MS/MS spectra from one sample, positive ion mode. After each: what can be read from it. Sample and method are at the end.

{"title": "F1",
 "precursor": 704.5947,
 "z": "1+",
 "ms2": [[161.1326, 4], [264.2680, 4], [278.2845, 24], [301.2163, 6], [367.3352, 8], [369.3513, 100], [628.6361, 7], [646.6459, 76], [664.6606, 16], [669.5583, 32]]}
Composition C47H78NO3+; not identified further. Class: Steroids and steroid derivatives. Retention 542 s.
Annotated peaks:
- 161.1326 = C12H17+
- 264.2680 = C18H34N+
- 278.2845 = C19H36N+
- 301.2163 = C20H29O2+
- 367.3352 = C27H43+
- 369.3513 = C27H45+
- 669.5583 = C47H73O2+ (loss of H2O + NH3)

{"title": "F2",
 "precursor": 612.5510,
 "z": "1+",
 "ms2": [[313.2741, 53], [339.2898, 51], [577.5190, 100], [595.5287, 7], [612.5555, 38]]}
Ion C37H74NO5+, likely [M+NH4]+ of C37H70O5; structure open. Class: Glycerolipids. Retention 480 s.
Annotated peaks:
- 313.2741 = C19H37O3+
- 339.2898 = C21H39O3+
- 577.5190 = C37H69O4+ (loss of H2O + NH3)
- 595.5287 = C37H71O5+ (loss of NH3)
- 612.5555 = precursor

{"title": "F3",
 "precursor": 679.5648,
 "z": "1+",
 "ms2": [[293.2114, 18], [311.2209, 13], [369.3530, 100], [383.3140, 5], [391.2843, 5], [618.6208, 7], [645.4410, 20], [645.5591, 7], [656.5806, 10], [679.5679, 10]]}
Composition C45H75O4+; not identified further. Class: Steroids and steroid derivatives. Retention 528 s.
Annotated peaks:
- 293.2114 = C18H29O3+
- 311.2209 = C18H31O4+
- 369.3530 = C27H45+
- 383.3140 = C23H43O4+
- 391.2843 = C24H39O4+
- 679.5679 = precursor

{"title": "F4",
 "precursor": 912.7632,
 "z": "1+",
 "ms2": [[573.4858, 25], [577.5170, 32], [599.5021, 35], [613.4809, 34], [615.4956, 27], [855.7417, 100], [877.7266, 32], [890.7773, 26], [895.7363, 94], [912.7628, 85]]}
Composition C55H103NNaO7+; not identified further. Another ion of the same compound would help confirm this. Retention 557 s.
Annotated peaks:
- 613.4809 = C37H66NaO5+
- 895.7363 = C55H100NaO7+ (loss of NH3)
- 912.7628 = precursor

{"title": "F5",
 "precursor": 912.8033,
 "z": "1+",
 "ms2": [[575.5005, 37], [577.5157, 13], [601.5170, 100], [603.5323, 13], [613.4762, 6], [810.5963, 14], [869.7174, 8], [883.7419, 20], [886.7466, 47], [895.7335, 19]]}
Ion C58H106NO6+, likely [M+NH4]+ of C58H102O6; structure open. Class: Glycerolipids. Retention 590 s.
Annotated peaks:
- 575.5005 = C37H67O4+
- 577.5157 = C37H69O4+
- 601.5170 = C39H69O4+
- 603.5323 = C39H71O4+

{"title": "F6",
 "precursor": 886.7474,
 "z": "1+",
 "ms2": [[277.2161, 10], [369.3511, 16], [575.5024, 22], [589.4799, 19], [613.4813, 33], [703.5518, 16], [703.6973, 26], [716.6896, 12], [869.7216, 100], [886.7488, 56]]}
Ion formula probably C55H100NO7+. Retention 557 s.
Annotated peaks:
- 277.2161 = C18H29O2+
- 369.3511 = C27H45+
- 575.5024 = C37H67O4+
- 589.4799 = C37H65O5+
- 613.4813 = C39H65O5+
- 703.5518 = C43H75O7+
- 703.6973 = C47H91O3+
- 716.6896 = C47H90NO3+
- 869.7216 = C55H97O7+ (loss of NH3)
- 886.7488 = precursor

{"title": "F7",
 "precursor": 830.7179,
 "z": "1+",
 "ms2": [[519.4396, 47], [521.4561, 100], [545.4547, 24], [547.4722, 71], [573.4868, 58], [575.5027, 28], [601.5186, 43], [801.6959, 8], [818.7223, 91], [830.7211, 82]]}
Composition C52H96NO6+; not identified further. Class: Glycerolipids. Retention 594 s.
Annotated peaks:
- 519.4396 = C33H59O4+
- 521.4561 = C33H61O4+
- 545.4547 = C35H61O4+
- 547.4722 = C35H63O4+
- 573.4868 = C37H65O4+
- 575.5027 = C37H67O4+
- 601.5186 = C39H69O4+
- 801.6959 = C51H93O6+ (loss of CH3N)
- 830.7211 = precursor

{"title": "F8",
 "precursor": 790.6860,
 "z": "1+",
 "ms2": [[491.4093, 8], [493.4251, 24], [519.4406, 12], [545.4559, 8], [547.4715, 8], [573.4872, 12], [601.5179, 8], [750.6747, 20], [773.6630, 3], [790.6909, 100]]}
Composition C49H92NO6+; not identified further. Class: Glycerolipids. Retention 577 s.
Annotated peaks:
- 491.4093 = C31H55O4+
- 493.4251 = C31H57O4+
- 519.4406 = C33H59O4+
- 545.4559 = C35H61O4+
- 547.4715 = C35H63O4+
- 573.4872 = C37H65O4+
- 601.5179 = C39H69O4+
- 773.6630 = C49H89O6+ (loss of NH3)
- 790.6909 = precursor

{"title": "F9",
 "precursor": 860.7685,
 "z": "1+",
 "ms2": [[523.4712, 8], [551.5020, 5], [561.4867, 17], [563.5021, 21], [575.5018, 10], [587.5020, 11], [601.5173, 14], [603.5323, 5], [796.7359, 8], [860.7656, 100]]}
Composition C54H102NO6+; not identified further. Class: Glycerolipids. Retention 622 s.
Annotated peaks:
- 523.4712 = C33H63O4+
- 551.5020 = C35H67O4+
- 561.4867 = C36H65O4+
- 563.5021 = C36H67O4+
- 575.5018 = C37H67O4+
- 587.5020 = C38H67O4+
- 601.5173 = C39H69O4+
- 603.5323 = C39H71O4+
- 796.7359 = C49H98NO6+ (loss of C5H4)
- 860.7656 = precursor

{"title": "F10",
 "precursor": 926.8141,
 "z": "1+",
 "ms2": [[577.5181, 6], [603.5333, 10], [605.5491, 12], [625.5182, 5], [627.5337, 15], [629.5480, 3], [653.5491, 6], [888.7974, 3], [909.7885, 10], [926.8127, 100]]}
Composition C59H108NO6+; not identified further. Class: Glycerolipids. Retention 636 s.
Annotated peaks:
- 577.5181 = C37H69O4+
- 603.5333 = C39H71O4+
- 605.5491 = C39H73O4+
- 625.5182 = C41H69O4+
- 627.5337 = C41H71O4+
- 629.5480 = C41H73O4+
- 653.5491 = C43H73O4+
- 888.7974 = C56H106NO6+ (loss of C3H2)
- 909.7885 = C59H105O6+ (loss of NH3)
- 926.8127 = precursor

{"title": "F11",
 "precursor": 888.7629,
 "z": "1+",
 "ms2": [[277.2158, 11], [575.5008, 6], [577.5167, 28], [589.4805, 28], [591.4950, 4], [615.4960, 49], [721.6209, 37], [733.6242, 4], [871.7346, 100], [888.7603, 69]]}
Composition C55H102NO7+; not identified further. Retention 572 s.
Annotated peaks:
- 277.2158 = C18H29O2+
- 575.5008 = C37H67O4+
- 577.5167 = C37H69O4+
- 589.4805 = C37H65O5+
- 615.4960 = C39H67O5+
- 721.6209 = C44H83NO6+•
- 871.7346 = C55H99O7+ (loss of NH3)
- 888.7603 = precursor

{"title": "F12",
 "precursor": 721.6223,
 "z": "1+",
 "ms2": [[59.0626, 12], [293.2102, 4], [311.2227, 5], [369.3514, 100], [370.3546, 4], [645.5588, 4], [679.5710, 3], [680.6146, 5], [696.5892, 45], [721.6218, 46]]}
Composition C47H81N2O3+; not identified further. Another ion of the same compound would help confirm this. Retention 548 s.
Annotated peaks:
- 369.3514 = C27H45+
- 645.5588 = C45H73O2+ (loss of C2H8N2O)
- 721.6218 = precursor

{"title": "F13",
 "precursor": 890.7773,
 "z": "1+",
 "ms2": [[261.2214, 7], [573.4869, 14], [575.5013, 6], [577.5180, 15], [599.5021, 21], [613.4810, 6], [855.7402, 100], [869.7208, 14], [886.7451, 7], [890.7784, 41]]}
Ion C55H104NO7+, likely [M+NH4]+ of C55H100O7; structure open. Class: Glycerolipids. Retention 557 s.
Annotated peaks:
- 261.2214 = C18H29O+
- 573.4869 = C37H65O4+
- 575.5013 = C37H67O4+
- 577.5180 = C37H69O4+
- 855.7402 = C55H99O6+ (loss of H2O + NH3)
- 890.7784 = precursor

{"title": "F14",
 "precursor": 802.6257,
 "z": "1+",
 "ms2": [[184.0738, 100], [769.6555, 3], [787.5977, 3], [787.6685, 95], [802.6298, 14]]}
Ion C45H89NO8P+, likely [M+H]+ of C45H88NO8P; structure open. Retention 477 s.
Annotated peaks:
- 184.0738 = C5H15NO4P+
- 802.6298 = precursor

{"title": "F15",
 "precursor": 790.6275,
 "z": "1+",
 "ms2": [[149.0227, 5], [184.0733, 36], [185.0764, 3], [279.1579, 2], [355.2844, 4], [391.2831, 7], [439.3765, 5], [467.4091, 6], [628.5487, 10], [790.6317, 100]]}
Lipid: PC 36:0 (C44H88NO8P, [M+H]+). Sum composition; the individual chains are not resolved. Retention 500 s.
Annotated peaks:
- 149.0227 = C8H5O3+
- 184.0733 = C5H15NO4P+
- 279.1579 = C16H23O4+
- 355.2844 = C21H39O4+
- 391.2831 = C24H39O4+
- 439.3765 = C27H51O4+
- 467.4091 = C29H55O4+
- 790.6317 = precursor

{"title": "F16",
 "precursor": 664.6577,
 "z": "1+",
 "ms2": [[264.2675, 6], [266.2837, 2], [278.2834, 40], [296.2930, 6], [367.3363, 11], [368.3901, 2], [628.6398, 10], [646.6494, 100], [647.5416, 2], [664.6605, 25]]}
Composition C43H86NO3+; not identified further. Class: Sphingolipids. Retention 542 s.
Annotated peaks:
- 264.2675 = C18H34N+
- 278.2834 = C19H36N+
- 296.2930 = C19H38NO+
- 628.6398 = C43H82NO+ (loss of 2 H2O)
- 646.6494 = C43H84NO2+ (loss of H2O)
- 664.6605 = precursor

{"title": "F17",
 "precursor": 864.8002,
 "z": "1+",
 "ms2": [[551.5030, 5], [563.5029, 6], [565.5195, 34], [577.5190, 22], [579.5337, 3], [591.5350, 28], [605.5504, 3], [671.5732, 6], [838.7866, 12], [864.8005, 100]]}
Composition C54H106NO6+; not identified further. Retention 642 s.
Annotated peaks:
- 551.5030 = C35H67O4+
- 563.5029 = C36H67O4+
- 565.5195 = C36H69O4+
- 577.5190 = C37H69O4+
- 579.5337 = C37H71O4+
- 591.5350 = C38H71O4+
- 605.5504 = C39H73O4+
- 838.7866 = C52H104NO6+ (loss of C2H2)
- 864.8005 = precursor

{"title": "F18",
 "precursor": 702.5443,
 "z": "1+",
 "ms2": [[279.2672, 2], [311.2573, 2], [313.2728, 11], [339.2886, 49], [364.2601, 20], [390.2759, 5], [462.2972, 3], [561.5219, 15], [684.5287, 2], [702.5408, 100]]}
Composition C39H77NO7P+; not identified further. Retention 435 s.
Annotated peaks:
- 279.2672 = C19H35O+
- 311.2573 = C19H35O3+
- 313.2728 = C19H37O3+
- 339.2886 = C21H39O3+
- 364.2601 = C18H39NO4P+
- 390.2759 = C20H41NO4P+
- 462.2972 = C23H45NO6P+
- 561.5219 = C37H69O3+
- 702.5408 = precursor

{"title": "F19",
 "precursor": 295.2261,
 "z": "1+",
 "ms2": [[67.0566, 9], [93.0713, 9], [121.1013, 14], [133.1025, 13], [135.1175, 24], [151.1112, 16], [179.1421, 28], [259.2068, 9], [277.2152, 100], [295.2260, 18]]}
Composition C18H31O3+; not identified further. Retention 570 s.
Annotated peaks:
- 121.1013 = C9H13+
- 135.1175 = C10H15+
- 151.1112 = C10H15O+
- 179.1421 = C12H19O+
- 259.2068 = C18H27O+ (loss of 2 H2O)
- 277.2152 = C18H29O2+ (loss of H2O)
- 295.2260 = precursor

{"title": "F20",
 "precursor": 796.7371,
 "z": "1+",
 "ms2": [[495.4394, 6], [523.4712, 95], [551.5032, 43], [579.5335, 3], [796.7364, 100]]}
Ion C49H98NO6+, likely [M+NH4]+ of C49H94O6; structure open. Class: Glycerolipids. Retention 621 s.
Annotated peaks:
- 495.4394 = C31H59O4+
- 523.4712 = C33H63O4+
- 551.5032 = C35H67O4+
- 796.7364 = precursor

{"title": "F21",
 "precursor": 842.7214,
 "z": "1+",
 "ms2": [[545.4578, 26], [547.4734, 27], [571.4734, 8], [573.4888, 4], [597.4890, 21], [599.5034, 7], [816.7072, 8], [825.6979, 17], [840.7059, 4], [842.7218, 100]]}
Composition C53H96NO6+; not identified further. Class: Glycerolipids. Retention 587 s.
Annotated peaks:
- 545.4578 = C35H61O4+
- 547.4734 = C35H63O4+
- 571.4734 = C37H63O4+
- 573.4888 = C37H65O4+
- 597.4890 = C39H65O4+
- 599.5034 = C39H67O4+
- 816.7072 = C51H94NO6+ (loss of C2H2)
- 825.6979 = C53H93O6+ (loss of NH3)
- 842.7218 = precursor

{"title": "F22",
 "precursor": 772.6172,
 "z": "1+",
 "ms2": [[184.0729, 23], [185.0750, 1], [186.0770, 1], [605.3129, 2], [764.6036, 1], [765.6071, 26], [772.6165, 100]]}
ether phosphatidylcholine; PC O-36:2; C44H86NO7P; [M+H]+. Sum composition; the individual chains are not resolved. Retention 448 s.
Annotated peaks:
- 184.0729 = C5H15NO4P+
- 772.6165 = precursor

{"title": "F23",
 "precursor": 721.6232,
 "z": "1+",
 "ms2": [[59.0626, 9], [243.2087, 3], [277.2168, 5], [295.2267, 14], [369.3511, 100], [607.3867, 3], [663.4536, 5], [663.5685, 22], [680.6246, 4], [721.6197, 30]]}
Composition C47H81N2O3+; not identified further. Another ion of the same compound would help confirm this. Retention 592 s.
Annotated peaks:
- 277.2168 = C18H29O2+
- 295.2267 = C18H31O3+
- 369.3511 = C27H45+
- 663.5685 = C45H75O3+ (loss of C2H6N2)
- 721.6197 = precursor

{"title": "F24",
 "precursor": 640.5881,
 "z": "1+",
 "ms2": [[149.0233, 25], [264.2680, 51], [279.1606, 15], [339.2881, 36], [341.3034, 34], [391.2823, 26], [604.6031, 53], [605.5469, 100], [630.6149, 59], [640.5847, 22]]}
Composition C39H78NO5+; not identified further. Class: Glycerolipids. Retention 512 s.
Annotated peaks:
- 264.2680 = C18H34N+
- 339.2881 = C21H39O3+
- 341.3034 = C21H41O3+
- 605.5469 = C39H73O4+ (loss of H2O + NH3)
- 640.5847 = precursor

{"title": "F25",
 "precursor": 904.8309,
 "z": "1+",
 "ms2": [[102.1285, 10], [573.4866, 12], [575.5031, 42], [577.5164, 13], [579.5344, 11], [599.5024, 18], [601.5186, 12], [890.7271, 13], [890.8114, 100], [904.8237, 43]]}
Composition C57H110NO6+; not identified further. Class: Glycerolipids. Retention 613 s.
Annotated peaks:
- 575.5031 = C37H67O4+
- 577.5164 = C37H69O4+
- 579.5344 = C37H71O4+
- 890.8114 = C56H108NO6+ (loss of CH2)
- 904.8237 = precursor

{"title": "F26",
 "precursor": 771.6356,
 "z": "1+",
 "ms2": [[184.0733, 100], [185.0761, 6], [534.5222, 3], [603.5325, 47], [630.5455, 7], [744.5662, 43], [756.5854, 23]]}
[M+H]+ of SM 39:2;O2, C44H87N2O6P (rule-based lipid annotation). Only the total of carbons and double bonds is known. Retention 427 s.
Annotated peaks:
- 184.0733 = C5H15NO4P+

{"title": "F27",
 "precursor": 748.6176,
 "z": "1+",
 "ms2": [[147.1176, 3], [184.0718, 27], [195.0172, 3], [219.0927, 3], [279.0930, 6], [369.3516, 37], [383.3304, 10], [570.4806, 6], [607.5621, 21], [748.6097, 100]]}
ether phosphatidylcholine; PC O-34:0; C42H86NO7P; [M+H]+. Retention 476 s.
Annotated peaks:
- 147.1176 = C11H15+
- 184.0718 = C5H15NO4P+
- 369.3516 = C27H45+
- 383.3304 = C27H43O+
- 607.5621 = C39H75O4+

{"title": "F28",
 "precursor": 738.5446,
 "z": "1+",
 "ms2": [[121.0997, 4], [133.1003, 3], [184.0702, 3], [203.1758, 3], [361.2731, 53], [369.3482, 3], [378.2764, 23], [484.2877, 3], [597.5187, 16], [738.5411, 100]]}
Ion C42H77NO7P+, likely [M+H]+ of C42H76NO7P; structure open. Retention 419 s.
Annotated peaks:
- 133.1003 = C10H13+
- 361.2731 = C23H37O3+
- 738.5411 = precursor

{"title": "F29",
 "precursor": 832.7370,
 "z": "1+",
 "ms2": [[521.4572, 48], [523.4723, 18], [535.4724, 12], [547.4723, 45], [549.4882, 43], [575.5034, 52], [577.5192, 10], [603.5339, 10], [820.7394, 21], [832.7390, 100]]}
Composition C52H98NO6+; not identified further. Class: Glycerolipids. Retention 607 s.
Annotated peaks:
- 521.4572 = C33H61O4+
- 523.4723 = C33H63O4+
- 535.4724 = C34H63O4+
- 547.4723 = C35H63O4+
- 549.4882 = C35H65O4+
- 575.5034 = C37H67O4+
- 577.5192 = C37H69O4+
- 603.5339 = C39H71O4+
- 832.7390 = precursor

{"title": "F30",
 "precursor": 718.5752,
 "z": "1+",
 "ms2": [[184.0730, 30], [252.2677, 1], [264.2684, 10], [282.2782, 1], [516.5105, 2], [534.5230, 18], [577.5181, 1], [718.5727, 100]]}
Lipid: PC O-32:1 (C40H80NO7P, [M+H]+). Retention 431 s.
Annotated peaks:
- 184.0730 = C5H15NO4P+
- 264.2684 = C18H34N+
- 282.2782 = C18H36NO+
- 516.5105 = C35H66NO+
- 534.5230 = C35H68NO2+
- 718.5727 = precursor

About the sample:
Run type: pooled QC
Study: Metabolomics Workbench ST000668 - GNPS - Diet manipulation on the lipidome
